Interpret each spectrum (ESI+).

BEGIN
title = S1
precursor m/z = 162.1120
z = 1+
58.066 : 2 C3H8N+, 60.081 : 20 C3H10N+, 67.971 : 2, 85.029 : 8 C4H5O2+ loss of C3H11NO, 102.092 : 8 C5H12NO+ loss of C2H4O2, 103.039 : 18 C4H7O3+ loss of C3H9N, 162.112 : 100 C7H16NO3+ precursor
END
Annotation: The ion is C7H16NO3+. Confidence 1.00. RT 570 s. Collision energy 40.

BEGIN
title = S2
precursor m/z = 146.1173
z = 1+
53.962 : 16, 60.082 : 38 C3H10N+ loss of C4H6O2, 68.062 : 16, 87.045 : 100 C4H7O2+ loss of C3H9N, 146.118 : 88 C7H16NO2+ precursor
END
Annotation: The ion is C7H16NO2+. Confidence 1.00. RT 573 s. Collision energy 40.

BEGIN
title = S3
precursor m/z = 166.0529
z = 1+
56.050 : 40 C3H6N+, 74.024 : 100 C2H4NO2+ loss of C3H8OS, 75.027 : 20, 102.055 : 14 C4H8NO2+ (*CCC(N)C(=O)O), 120.081 : 4, 149.027 : 14 C5H9O3S+ loss of NH3, 166.053 : 15 C5H12NO3S+ precursor
END
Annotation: Methionine sulfoxide, C5H11NO3S, [M+H]+, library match (level 2). SMILES CS(=O)CCC(N)C(=O)O. RT 586 s. Collision energy 40.

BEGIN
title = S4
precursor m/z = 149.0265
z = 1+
56.994 : 8, 57.034 : 15 C3H5O+ loss of C2H4O2S, 61.011 : 16 C2H5S+ loss of C3H4O3, 62.991 : 14 CH3OS+ loss of C4H6O2, 65.006 : 34 CH5OS+ loss of C4H4O2, 121.032 : 13 C4H9O2S+ loss of CO, 149.027 : 100 C5H9O3S+ precursor
END
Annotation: The ion is C5H9O3S+. Confidence 0.99. RT 589 s. Collision energy 40.

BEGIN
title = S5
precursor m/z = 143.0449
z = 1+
64.915 : 10, 69.045 : 11 C3H5N2+ loss of C2H2O3, 97.040 : 100 C4H5N2O+ loss of CH2O2, 125.034 : 57 C5H5N2O2+ loss of H2O, 133.843 : 10, 143.045 : 16 C5H7N2O3+ precursor
END
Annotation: Ion C5H7N2O3+, likely [M+H]+ of C5H6N2O3; structure open. Confidence 0.74. RT 603 s. Collision energy 40.

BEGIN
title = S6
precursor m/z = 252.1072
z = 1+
56.050 : 10 C3H6N+, 58.066 : 31 C3H8N+, 72.094 : 9, 73.029 : 8 C3H5O2+, 85.029 : 25 C4H5O2+, 86.061 : 47 C4H8NO+, 90.056 : 100 C3H8NO2+, 97.028 : 18 C5H5O2+
102.056 : 10 C4H8NO2+, 104.107 : 16 C5H14NO+, 127.039 : 12 C6H7O3+, 132.065 : 66 C5H10NO3+, 170.081 : 18 C8H12NO3+ loss of CH6O4, 188.092 : 14 C8H14NO4+ loss of CH2O2 + H2O, 216.086 : 72 C9H14NO5+ loss of 2 H2O, 226.191 : 11
234.097 : 33 C9H16NO6+ loss of H2O, 252.108 : 13 C9H18NO7+ precursor
END
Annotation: Ion C9H18NO7+, likely [M+H]+ of C9H17NO7; structure open. Confidence 0.96. RT 610 s. Collision energy 40.
Structure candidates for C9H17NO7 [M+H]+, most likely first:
  CC(NC(C=O)C(O)C(O)C(O)CO)C(=O)O, p=0.10
  N-(1-deoxy-fructopyranos-1-yl)-alanine betaine, CC(NCC1(O)OCC(O)C(O)C1O)C(=O)O, p=0.06
  N-(1-Deoxy-1-fructosyl)alanine, CC(NCC1(O)OC(CO)C(O)C1O)C(=O)O, p=0.05
  none of these, p=0.79

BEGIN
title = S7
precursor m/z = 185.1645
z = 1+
55.027 : 6, 58.066 : 22 C3H8N+, 73.093 : 6, 81.070 : 15 C6H9+, 84.081 : 10 C5H10N+, 112.076 : 25 C6H10NO+ loss of C4H11N, 123.117 : 25 C9H15+ loss of CH6N2O, 169.928 : 7
185.165 : 100 C10H21N2O+ precursor
END
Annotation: The ion is C10H21N2O+. Confidence 1.00. RT 613 s. Collision energy 40.

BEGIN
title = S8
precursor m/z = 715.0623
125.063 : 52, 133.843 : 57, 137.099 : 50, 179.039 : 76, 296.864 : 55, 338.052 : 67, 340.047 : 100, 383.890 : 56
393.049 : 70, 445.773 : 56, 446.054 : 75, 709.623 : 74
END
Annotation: Unassigned. RT 618 s. Collision energy 40.

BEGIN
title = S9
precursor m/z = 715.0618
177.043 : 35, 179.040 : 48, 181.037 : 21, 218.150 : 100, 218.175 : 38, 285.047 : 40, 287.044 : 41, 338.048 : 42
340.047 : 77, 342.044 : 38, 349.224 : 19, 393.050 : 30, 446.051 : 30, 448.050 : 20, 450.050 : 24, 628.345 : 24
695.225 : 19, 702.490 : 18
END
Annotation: Not annotated. RT 635 s. Collision energy 40.

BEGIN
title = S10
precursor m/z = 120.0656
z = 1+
56.050 : 81 C3H6N+ loss of CH2O2 + H2O, 74.061 : 100 C3H8NO+ loss of CH2O2, 84.044 : 4 C4H6NO+ loss of 2 H2O, 102.055 : 22 C4H8NO2+ loss of H2O, 120.066 : 10 C4H10NO3+ precursor
END
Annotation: Ion C4H10NO3+, likely [M+H]+ of C4H9NO3; structure open. Confidence 1.00. RT 636 s. Collision energy 40.
Structure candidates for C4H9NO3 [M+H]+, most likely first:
  threonine, CC(O)C(N)C(=O)O, p=0.16
  none of these, p=0.84

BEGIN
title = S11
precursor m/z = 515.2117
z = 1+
60.081 : 10 C3H10N+, 71.073 : 6, 86.097 : 18 C5H12N+, 98.985 : 7 H4O4P+, 104.107 : 76 C5H14NO+, 117.061 : 4, 125.000 : 14 C2H6O4P+, 145.896 : 3
186.944 : 4, 220.847 : 13, 258.110 : 68 C12H18O6+•, 325.799 : 3, 476.655 : 3, 515.213 : 100 C16H41N2O12P2+ precursor
END
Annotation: The ion is C16H41N2O12P2+. Confidence 0.96. RT 642 s. Collision energy 40.

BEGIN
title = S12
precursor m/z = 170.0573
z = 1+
55.055 : 22 C4H7+, 71.061 : 23, 72.081 : 100 C4H10N+ loss of H3PO4, 72.876 : 8, 75.110 : 8, 88.088 : 17, 111.142 : 10, 133.841 : 9
END
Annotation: Ion C4H13NO4P+, likely [M+H]+ of C4H12NO4P; structure open. Class: Organic phosphoric acids and derivatives. Confidence 0.95. RT 645 s. Collision energy 40.
Structure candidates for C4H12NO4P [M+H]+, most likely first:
  Demanyl phosphate, CN(C)CCOP(=O)(O)O, p=0.41
  2-(ethylamino)ethyl dihydrogen phosphate, CCNCCOP(=O)(O)O, p=0.06
  3-aminobutan-2-yl dihydrogen phosphate, CC(N)C(C)OP(=O)(O)O, p=0.05
  none of these, p=0.48

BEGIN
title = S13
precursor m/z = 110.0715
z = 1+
56.050 : 21 C3H6N+ loss of C2H2N2, 81.045 : 5 C4H5N2+ loss of CH3N, 82.053 : 3, 83.061 : 66 C4H7N2+ loss of HCN, 93.045 : 47 C5H5N2+ loss of NH3, 110.072 : 100 C5H8N3+ precursor
END
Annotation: Ion C5H8N3+, likely [M+H]+ of C5H7N3; structure open. Confidence 0.91. RT 654 s. Collision energy 40.
Structure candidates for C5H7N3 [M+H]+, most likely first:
  2-(1H-imidazol-5-yl)ethenamine, NC=Cc1cnc[nH]1, p=0.06
  3,4-diaminopyridine, N=c1cc[nH]cc1N, p=0.04
  none of these, p=0.90

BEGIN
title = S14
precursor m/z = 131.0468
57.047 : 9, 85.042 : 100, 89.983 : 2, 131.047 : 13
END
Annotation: Unassigned. RT 660 s. Collision energy 40.

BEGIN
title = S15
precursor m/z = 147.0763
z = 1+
56.050 : 8 C3H6N+ loss of C2H5NO3, 84.045 : 100 C4H6NO+ loss of CH5NO2, 101.071 : 6 C4H9N2O+ loss of CH2O2, 102.055 : 2 C4H8NO2+ loss of CH3NO, 130.050 : 57 C5H8NO3+ loss of NH3, 147.076 : 4 C5H11N2O3+ precursor
END
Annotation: [M+H]+, C5H10N2O3, N=C(O)CCC(N)C(=O)O, Glutamine [level 2] A positional isomer or stereoisomer could give the same spectrum. RT 667 s. Collision energy 40.

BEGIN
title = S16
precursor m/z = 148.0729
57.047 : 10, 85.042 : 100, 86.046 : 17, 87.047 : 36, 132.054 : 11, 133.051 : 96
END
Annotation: Not annotated. RT 670 s. Collision energy 40.

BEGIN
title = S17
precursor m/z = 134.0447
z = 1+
74.024 : 100 C2H4NO2+ loss of C2H4O2, 88.040 : 62 C3H6NO2+ loss of CH2O2, 116.035 : 10 C4H6NO3+ loss of H2O, 134.045 : 6 C4H8NO4+ precursor
END
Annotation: Aspartic acid, NC(CC(=O)O)C(=O)O; C4H7NO4, [M+H]+. No standard was run. Confidence 0.97. RT 697 s. Collision energy 40.
Structure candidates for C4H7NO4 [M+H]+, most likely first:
  Aspartic acid, NC(CC(=O)O)C(=O)O, p=0.97
  none of these, p=0.03

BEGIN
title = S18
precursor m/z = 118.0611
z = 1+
72.056 : 100, 73.040 : 17 C2H5N2O+ loss of CH3NO, 76.040 : 70 C2H6NO2+ loss of CH2N2, 101.035 : 57 C3H5N2O2+ loss of NH3, 118.061 : 60 C3H8N3O2+ precursor
END
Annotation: Ion C3H8N3O2+, likely [M+H]+ of C3H7N3O2; structure open. Confidence 0.99. RT 703 s. Collision energy 40.

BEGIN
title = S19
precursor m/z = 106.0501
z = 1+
60.045 : 100 C2H6NO+ loss of CH2O2, 70.029 : 2, 88.040 : 12 C3H6NO2+ loss of H2O, 106.050 : 3 C3H8NO3+ precursor
END
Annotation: SERINE, NC(CO)C(=O)O; C3H7NO3, [M+H]+. No standard was run. Class: Carboxylic acids and derivatives. Confidence 0.92. RT 707 s. Collision energy 40.
Structure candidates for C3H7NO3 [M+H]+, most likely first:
  SERINE, NC(CO)C(=O)O, p=0.92
  none of these, p=0.08

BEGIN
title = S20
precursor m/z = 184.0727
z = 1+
60.081 : 9 C3H10N+, 71.073 : 10, 86.097 : 36 C5H12N+ loss of H3PO4, 97.860 : 3, 98.985 : 13 H4O4P+ loss of C5H11N, 124.999 : 19 C2H6O4P+ loss of C3H9N, 184.073 : 100 C5H15NO4P+ precursor
END
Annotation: The ion is C5H15NO4P+. Confidence 1.00. RT 707 s. Collision energy 40.

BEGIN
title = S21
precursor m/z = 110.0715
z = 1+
56.050 : 13 C3H6N+ loss of C2H2N2, 83.061 : 58 C4H7N2+ loss of HCN, 93.045 : 29 C5H5N2+ loss of NH3, 110.071 : 100 C5H8N3+ precursor
END
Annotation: Ion C5H8N3+, likely [M+H]+ of C5H7N3; structure open. Confidence 0.91. RT 731 s. Collision energy 40.

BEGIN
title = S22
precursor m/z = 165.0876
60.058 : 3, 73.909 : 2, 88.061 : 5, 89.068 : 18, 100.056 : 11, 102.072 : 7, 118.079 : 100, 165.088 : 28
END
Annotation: No annotation. RT 734 s. Collision energy 40.

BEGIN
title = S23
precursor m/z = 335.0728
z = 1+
57.034 : 4 C3H5O+, 81.034 : 14 C5H5O+, 98.985 : 100 H4O4P+, 109.029 : 13 C6H5O2+, 116.995 : 4, 127.039 : 3, 145.049 : 2, 163.060 : 5 C6H11O5+
173.021 : 28 C3H10O6P+, 216.756 : 2, 216.781 : 12, 261.036 : 33, 335.073 : 48 C9H20O11P+ precursor
END
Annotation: Ion C9H20O11P+, likely [M+H]+ of C9H19O11P; structure open. Confidence 0.99. RT 757 s. Collision energy 40.
Structure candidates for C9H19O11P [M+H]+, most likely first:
  Glycerylphosphoinositol, O=P(O)(OCC(O)CO)OC1C(O)C(O)C(O)C(O)C1O, p=0.39
  O=P(O)(OCC(O)CO)OC1OC(CO)C(O)C(O)C1O, p=0.04
  O=P(O)(OC(CO)CO)OC1C(O)C(O)C(O)C(O)C1O (in silico), p=0.03
  none of these, p=0.54

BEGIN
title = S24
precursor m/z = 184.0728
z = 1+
60.081 : 10 C3H10N+, 71.073 : 9, 86.097 : 39 C5H12N+ loss of H3PO4, 98.985 : 18 H4O4P+ loss of C5H11N, 111.873 : 3, 125.000 : 21 C2H6O4P+ loss of C3H9N, 125.918 : 3, 134.038 : 3
143.855 : 4, 157.080 : 3, 184.073 : 100 C5H15NO4P+ precursor
END
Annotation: The ion is C5H15NO4P+. Confidence 1.00. RT 785 s. Collision energy 40.

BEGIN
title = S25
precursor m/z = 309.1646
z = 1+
59.917 : 10, 82.066 : 11 C5H8N+, 84.081 : 100 C5H10N+, 128.071 : 82 C6H10NO2+, 130.086 : 9 C6H12NO2+, 147.112 : 33 C6H15N2O2+, 160.160 : 9, 186.951 : 9
212.126 : 11, 217.164 : 71, 273.144 : 35, 279.266 : 9, 291.154 : 49, 309.165 : 21 C12H25N2O7+ precursor
END
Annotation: Ion C12H25N2O7+, likely [M+H]+ of C12H24N2O7; structure open. Confidence 0.99. RT 809 s. Collision energy 40.
Structure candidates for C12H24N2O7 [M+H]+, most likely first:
  fructosyl-lysine, NC(CCCCNCC(=O)C(O)C(O)C(O)CO)C(=O)O, p=0.24
  NC(CCCCNC(C=O)C(O)C(O)C(O)CO)C(=O)O, p=0.04
  none of these, p=0.72

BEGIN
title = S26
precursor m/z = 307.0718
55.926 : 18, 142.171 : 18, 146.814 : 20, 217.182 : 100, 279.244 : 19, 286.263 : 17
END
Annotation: Unknown. RT 931 s. Collision energy 40.

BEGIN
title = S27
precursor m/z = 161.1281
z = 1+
68.890 : 6, 72.082 : 100 C4H10N+ loss of C3H7NO2, 84.082 : 30 C5H10N+ loss of C2H7NO2, 96.973 : 6, 144.102 : 21 C7H14NO2+ loss of NH3
END
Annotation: The ion is C7H17N2O2+. Confidence 1.00. RT 1060 s. Collision energy 40.

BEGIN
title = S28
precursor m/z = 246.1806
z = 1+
58.066 : 19 C3H8N+, 84.081 : 6 C5H10N+, 100.076 : 40 C5H10NO+, 117.103 : 10 C5H13N2O+, 133.840 : 7, 226.192 : 6, 246.181 : 100 C11H24N3O3+ precursor
END
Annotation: The ion is C11H24N3O3+. Confidence 1.00. RT 1084 s. Collision energy 40.
Structure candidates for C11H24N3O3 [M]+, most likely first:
  C[N+](C)(C)CC(=O)NCCCCC(N)C(=O)O, p=0.22
  C[N+](C)(C)CC(=O)NC(CCCCN)C(=O)O (in silico), p=0.12
  none of these, p=0.66

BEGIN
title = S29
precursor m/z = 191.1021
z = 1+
52.063 : 40, 84.081 : 100 C5H10N+, 130.086 : 74 C6H12NO2+ loss of CH3NO2, 157.078 : 49, 186.936 : 44
END
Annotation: The ion is C7H15N2O4+. Confidence 0.97. RT 1137 s. Collision energy 40.
Structure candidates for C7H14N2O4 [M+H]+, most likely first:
  Lysine Nz-Carboxylic Acid, NC(CCCCNC(=O)O)C(=O)O, p=0.06
  6-amino-2-(carboxyamino)hexanoic acid, NCCCCC(NC(=O)O)C(=O)O, p=0.04
  2-amino-6-[formyl(hydroxy)amino]hexanoic acid, NC(CCCCN(O)C=O)C(=O)O, p=0.03
  none of these, p=0.87

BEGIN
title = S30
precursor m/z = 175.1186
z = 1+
60.056 : 43, 70.066 : 100 C4H8N+, 116.071 : 32 C5H10NO2+ (*CCCC(N)C(=O)O), 130.097 : 11 C5H12N3O+ loss of CH3NO, 157.079 : 6, 158.093 : 8 C6H12N3O2+ loss of NH3, 175.119 : 68 C6H15N4O2+ precursor
END
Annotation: C6H14N4O2, seen as [M+H]+. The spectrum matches Arginine, N=C(N)NCCCC(N)C(=O)O (MSI level 2). RT 1242 s. Collision energy 40.

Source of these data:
Acquired on: Thermo Q Exactive Orbitrap
Run details: treatment: untreated; run type: medium control; material: DMEM with 10% fetal bovine serum; group: NT; chromatography: HILIC; SeQuant ZIC-pHILIC 5um polymer, 150x2.1mm
Dataset: Identifying a tryptophan derivative in hydrogen peroxide-treated cell culture medium
